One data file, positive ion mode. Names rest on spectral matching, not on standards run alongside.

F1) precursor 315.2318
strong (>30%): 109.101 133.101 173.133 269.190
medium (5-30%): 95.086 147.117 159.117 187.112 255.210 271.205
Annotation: Composition C21H31O2+; not identified further. Likely class: Prenol lipids. RT 523 s.

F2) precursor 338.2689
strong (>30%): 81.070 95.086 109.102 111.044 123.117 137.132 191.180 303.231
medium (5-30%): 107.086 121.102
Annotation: Composition C20H36NO3+; not identified further. RT 525 s.

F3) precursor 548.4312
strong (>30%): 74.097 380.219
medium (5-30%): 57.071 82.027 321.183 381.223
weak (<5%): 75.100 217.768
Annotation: No confident match or formula. RT 525 s.

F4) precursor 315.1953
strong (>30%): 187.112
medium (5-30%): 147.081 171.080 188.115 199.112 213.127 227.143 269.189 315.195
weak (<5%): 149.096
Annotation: Putatively 1,4a-dimethyl-9-oxo-7-propan-2-yl-3,4,10,10a-tetrahydro-2H-phenanthrene-1-carboxylic acid (C20H26O3, [M+H]+): CC(C)c1ccc2c(c1)C(=O)CC1C(C)(C(=O)O)CCCC21C. Belongs to Lipids and lipid-like molecules / Prenol lipids. RT 531 s.

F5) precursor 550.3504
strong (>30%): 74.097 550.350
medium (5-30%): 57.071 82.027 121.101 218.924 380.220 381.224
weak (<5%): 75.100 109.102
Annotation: No confident match or formula. RT 532 s.

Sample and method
Source given for the study: environmental samples
MS platform: Q Exactive HF
Preparation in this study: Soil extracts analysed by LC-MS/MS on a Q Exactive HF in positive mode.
Material: forest soil
Method: positive mode LC-MS/MS, Q Exactive HF
Setting: forest
Dataset: Tuebingen Forest Soil Meta-Metabolome
